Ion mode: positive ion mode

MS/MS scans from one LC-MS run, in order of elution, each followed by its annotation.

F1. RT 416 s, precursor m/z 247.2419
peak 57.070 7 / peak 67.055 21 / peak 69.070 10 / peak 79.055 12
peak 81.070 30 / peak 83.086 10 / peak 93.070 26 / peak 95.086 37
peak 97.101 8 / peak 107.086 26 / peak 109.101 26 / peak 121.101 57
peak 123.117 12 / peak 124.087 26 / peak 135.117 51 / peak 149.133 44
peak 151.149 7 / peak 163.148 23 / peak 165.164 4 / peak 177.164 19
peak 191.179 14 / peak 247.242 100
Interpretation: Ion formula C18H31+; adduct and structure open. Estimated probability 1.00.
Assigned peaks: 57.070 C4H9+; 67.055 C5H7+; 69.070 C5H9+; 79.055 C6H7+; 81.070 C6H9+; 83.086 C6H11+; 93.070 C7H9+; 95.086 C7H11+; 97.101 C7H13+; 107.086 C8H11+; 109.101 C8H13+; 121.101 C9H13+; 123.117 C9H15+; 135.117 C10H15+; 149.133 C11H17+ (C7H14 lost); 151.149 C11H19+ (C7H12 lost); 163.148 C12H19+ (C6H12 lost); 165.164 C12H21+ (C6H10 lost); 177.164 C13H21+ (C5H10 lost); 191.179 C14H23+ (C4H8 lost); 247.242 C18H31+ precursor

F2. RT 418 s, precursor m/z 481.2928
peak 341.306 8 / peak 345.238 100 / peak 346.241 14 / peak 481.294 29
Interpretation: Unassigned.

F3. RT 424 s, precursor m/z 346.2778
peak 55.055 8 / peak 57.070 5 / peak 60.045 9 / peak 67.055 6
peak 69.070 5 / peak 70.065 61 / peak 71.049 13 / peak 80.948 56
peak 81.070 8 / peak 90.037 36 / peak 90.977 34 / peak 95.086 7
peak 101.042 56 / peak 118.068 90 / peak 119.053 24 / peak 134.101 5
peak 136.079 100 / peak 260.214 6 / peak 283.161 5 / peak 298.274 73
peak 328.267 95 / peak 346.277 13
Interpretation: C19H40NO2S+; most likely C19H39NO2S as [M+H]+. No structure assigned. Estimated probability 0.95.
Assigned peaks: 55.055 C4H7+; 57.070 C4H9+; 60.045 C2H6NO+; 67.055 C5H7+; 69.070 C5H9+; 70.065 C4H8N+; 71.049 C4H7O+; 81.070 C6H9+; 90.037 C3H8NS+; 95.086 C7H11+; 101.042 C5H9S+; 118.068 C5H12NS+; 119.053 C5H11OS+; 136.079 C5H14NOS+; 298.274 C18H36NO2+ (CH4S lost); 328.267 C19H38NOS+ (H2O lost); 346.277 C19H40NO2S+ precursor

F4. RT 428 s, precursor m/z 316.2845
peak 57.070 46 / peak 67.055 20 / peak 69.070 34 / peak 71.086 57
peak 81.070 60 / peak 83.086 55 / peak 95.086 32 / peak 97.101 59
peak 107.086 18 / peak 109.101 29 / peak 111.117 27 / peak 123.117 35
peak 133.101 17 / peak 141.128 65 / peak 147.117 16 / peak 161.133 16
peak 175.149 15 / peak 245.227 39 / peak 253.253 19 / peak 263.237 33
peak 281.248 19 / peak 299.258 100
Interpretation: Ion formula C18H38NO3+; adduct and structure open. Estimated probability 1.00.
Assigned peaks: 57.070 C4H9+; 67.055 C5H7+; 69.070 C5H9+; 71.086 C5H11+; 81.070 C6H9+; 83.086 C6H11+; 95.086 C7H11+; 97.101 C7H13+; 107.086 C8H11+; 109.101 C8H13+; 111.117 C8H15+; 123.117 C9H15+; 133.101 C10H13+; 141.128 C9H17O+; 147.117 C11H15+; 161.133 C12H17+; 245.227 C18H29+ (H9NO3 lost); 253.253 C17H33O+ (CH5NO2 lost); 263.237 C18H31O+ (2 H2O + NH3 lost); 281.248 C18H33O2+ (H2O + NH3 lost); 299.258 C18H35O3+ (NH3 lost)

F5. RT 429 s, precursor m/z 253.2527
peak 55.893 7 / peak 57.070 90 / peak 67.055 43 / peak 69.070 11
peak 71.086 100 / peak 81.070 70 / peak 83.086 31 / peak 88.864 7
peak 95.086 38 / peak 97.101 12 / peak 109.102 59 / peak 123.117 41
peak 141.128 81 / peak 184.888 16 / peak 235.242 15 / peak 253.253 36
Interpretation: Ion formula C17H33O+; adduct and structure open. Class: Fatty Acyls. Estimated probability 1.00.
Assigned peaks: 57.070 C4H9+; 67.055 C5H7+; 69.070 C5H9+; 71.086 C5H11+; 81.070 C6H9+; 83.086 C6H11+; 95.086 C7H11+; 97.101 C7H13+; 109.102 C8H13+; 123.117 C9H15+; 141.128 C9H17O+; 235.242 C17H31+ (H2O lost); 253.253 C17H33O+ precursor

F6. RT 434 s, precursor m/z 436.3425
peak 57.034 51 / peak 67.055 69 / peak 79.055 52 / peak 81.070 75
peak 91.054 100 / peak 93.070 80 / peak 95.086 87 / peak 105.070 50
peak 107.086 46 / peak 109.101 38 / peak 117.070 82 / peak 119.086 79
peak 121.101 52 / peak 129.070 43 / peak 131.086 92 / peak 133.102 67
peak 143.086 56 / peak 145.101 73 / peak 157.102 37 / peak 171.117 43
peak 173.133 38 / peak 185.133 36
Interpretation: Ion formula C26H46NO4+; adduct and structure open. Estimated probability 0.99.
Assigned peaks: 57.034 C3H5O+; 67.055 C5H7+; 79.055 C6H7+; 81.070 C6H9+; 91.054 C7H7+; 93.070 C7H9+; 95.086 C7H11+; 105.070 C8H9+; 107.086 C8H11+; 109.101 C8H13+; 117.070 C9H9+; 119.086 C9H11+; 121.101 C9H13+; 129.070 C10H9+; 131.086 C10H11+; 133.102 C10H13+; 143.086 C11H11+; 145.101 C11H13+; 157.102 C12H13+; 171.117 C13H15+; 173.133 C13H17+; 185.133 C14H17+

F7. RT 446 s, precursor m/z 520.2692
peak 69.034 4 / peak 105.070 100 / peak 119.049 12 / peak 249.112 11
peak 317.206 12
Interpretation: No annotation.

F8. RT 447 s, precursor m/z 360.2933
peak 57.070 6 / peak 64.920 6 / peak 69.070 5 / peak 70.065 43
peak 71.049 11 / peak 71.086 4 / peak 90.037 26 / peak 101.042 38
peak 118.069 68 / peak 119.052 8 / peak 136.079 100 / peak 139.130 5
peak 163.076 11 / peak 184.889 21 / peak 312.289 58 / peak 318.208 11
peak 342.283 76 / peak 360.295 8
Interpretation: C20H42NO2S+; most likely C20H41NO2S as [M+H]+. No structure assigned. Estimated probability 0.99.
Assigned peaks: 57.070 C4H9+; 69.070 C5H9+; 70.065 C4H8N+; 71.049 C4H7O+; 71.086 C5H11+; 90.037 C3H8NS+; 101.042 C5H9S+; 118.069 C5H12NS+; 119.052 C5H11OS+; 136.079 C5H14NOS+; 312.289 C19H38NO2+ (CH4S lost); 342.283 C20H40NOS+ (H2O lost); 360.295 C20H42NO2S+ precursor

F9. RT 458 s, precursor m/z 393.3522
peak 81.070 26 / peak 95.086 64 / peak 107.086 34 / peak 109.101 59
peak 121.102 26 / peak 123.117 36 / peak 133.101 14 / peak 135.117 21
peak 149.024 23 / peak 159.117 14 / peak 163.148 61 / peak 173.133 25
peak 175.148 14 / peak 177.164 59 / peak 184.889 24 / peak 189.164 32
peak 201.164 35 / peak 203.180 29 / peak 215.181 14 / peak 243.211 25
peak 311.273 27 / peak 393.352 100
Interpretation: Ion formula C29H45+; adduct and structure open. Estimated probability 1.00.
Assigned peaks: 81.070 C6H9+; 95.086 C7H11+; 107.086 C8H11+; 109.101 C8H13+; 121.102 C9H13+; 123.117 C9H15+; 133.101 C10H13+; 135.117 C10H15+; 159.117 C12H15+; 163.148 C12H19+; 173.133 C13H17+; 175.148 C13H19+; 177.164 C13H21+; 189.164 C14H21+; 201.164 C15H21+; 203.180 C15H23+; 215.181 C16H23+; 243.211 C18H27+; 311.273 C23H35+ (C6H10 lost); 393.352 C29H45+ precursor

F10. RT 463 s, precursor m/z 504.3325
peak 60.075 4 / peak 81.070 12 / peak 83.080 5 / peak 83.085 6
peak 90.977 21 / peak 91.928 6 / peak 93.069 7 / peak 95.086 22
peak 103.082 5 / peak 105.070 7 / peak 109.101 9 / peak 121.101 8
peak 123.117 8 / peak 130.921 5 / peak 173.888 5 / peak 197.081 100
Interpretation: Ion formula C29H46NO6+; adduct and structure open. Estimated probability 0.97.
Assigned peaks: 81.070 C6H9+; 83.085 C6H11+; 93.069 C7H9+; 95.086 C7H11+; 105.070 C8H9+; 109.101 C8H13+; 121.101 C9H13+; 123.117 C9H15+; 197.081 C10H13O4+

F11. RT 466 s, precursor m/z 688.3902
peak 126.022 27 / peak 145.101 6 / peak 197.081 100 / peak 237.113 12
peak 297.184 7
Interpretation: Unknown.

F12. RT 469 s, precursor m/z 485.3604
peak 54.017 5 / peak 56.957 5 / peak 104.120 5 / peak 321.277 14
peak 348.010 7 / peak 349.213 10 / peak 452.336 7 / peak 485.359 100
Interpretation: No confident match or formula.

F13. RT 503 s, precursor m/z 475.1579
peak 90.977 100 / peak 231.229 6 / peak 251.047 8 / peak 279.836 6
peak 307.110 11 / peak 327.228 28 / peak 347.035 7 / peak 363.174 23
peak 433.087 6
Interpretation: Not annotated.

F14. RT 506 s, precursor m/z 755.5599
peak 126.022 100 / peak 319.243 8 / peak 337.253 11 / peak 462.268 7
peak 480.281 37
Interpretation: Not annotated.

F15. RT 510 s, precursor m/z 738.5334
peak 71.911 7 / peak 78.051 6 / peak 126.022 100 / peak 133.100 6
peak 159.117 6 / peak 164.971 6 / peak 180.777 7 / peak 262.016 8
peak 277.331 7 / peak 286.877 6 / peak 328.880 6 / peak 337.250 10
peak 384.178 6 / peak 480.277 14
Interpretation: No confident match or formula.

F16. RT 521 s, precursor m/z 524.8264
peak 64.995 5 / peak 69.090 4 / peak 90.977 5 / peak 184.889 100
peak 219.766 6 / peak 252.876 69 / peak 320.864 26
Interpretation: Not annotated.

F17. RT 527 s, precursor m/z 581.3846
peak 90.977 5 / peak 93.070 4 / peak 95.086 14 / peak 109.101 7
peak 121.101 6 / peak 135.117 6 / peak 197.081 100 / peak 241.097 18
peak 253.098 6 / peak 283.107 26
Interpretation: Ion formula C36H53O6+; adduct and structure open. Another ion of the same compound would help confirm this. Estimated probability 0.90.
Assigned peaks: 93.070 C7H9+; 95.086 C7H11+; 109.101 C8H13+; 121.101 C9H13+; 135.117 C10H15+; 197.081 C10H13O4+

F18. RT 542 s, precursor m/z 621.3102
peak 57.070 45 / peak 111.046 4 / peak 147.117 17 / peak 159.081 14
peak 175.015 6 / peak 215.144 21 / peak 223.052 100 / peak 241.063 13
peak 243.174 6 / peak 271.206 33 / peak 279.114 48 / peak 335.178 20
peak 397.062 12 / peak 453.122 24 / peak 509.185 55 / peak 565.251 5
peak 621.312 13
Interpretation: Ion formula C33H51O7P2+; adduct and structure open. Estimated probability 0.98.
Assigned peaks: 57.070 C4H9+; 147.117 C11H15+; 159.081 C11H11O+; 175.015 C6H8O4P+; 215.144 C15H19O+; 223.052 C11H12O3P+; 241.063 C11H14O4P+; 243.174 C17H23O+; 271.206 C19H27O+; 335.178 C19H28O3P+; 397.062 C17H19O7P2+; 453.122 C21H27O7P2+; 509.185 C25H35O7P2+; 565.251 C29H43O7P2+ (C4H8 lost); 621.312 C33H51O7P2+ precursor

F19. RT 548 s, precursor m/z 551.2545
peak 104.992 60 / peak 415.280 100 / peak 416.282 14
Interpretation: Unassigned.

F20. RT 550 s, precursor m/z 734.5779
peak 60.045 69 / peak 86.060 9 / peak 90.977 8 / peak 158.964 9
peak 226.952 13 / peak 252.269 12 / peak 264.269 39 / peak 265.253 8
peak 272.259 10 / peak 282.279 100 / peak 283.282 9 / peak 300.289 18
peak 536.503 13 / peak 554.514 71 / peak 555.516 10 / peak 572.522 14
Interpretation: C40H80NO10+; most likely C40H79NO10 as [M+H]+. No structure assigned. Class: Sphingolipids. Estimated probability 0.96.
Assigned peaks: 60.045 C2H6NO+; 86.060 C4H8NO+; 252.269 C17H34N+; 264.269 C18H34N+; 265.253 C18H33O+; 272.259 C16H34NO2+; 282.279 C18H36NO+; 300.289 C18H38NO2+; 536.503 C34H66NO3+; 554.514 C34H68NO4+; 572.522 C34H70NO5+

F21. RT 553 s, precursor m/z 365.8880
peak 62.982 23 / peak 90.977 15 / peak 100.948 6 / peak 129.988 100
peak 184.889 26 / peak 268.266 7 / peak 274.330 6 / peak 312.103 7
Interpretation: Not annotated.

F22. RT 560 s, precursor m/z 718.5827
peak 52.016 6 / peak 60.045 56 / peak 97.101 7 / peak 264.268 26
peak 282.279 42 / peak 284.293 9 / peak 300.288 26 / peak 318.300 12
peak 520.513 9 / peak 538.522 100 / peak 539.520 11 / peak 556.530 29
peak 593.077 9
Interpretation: [M+H]+ of HexCer 34:0;O3, C40H79NO9. Estimated probability 0.98.
Assigned peaks: 60.045 C2H6NO+; 97.101 C7H13+; 264.268 C18H34N+; 282.279 C18H36NO+; 318.300 C18H40NO3+; 538.522 C34H68NO3+; 539.520 C38H67O+; 556.530 C34H70NO4+
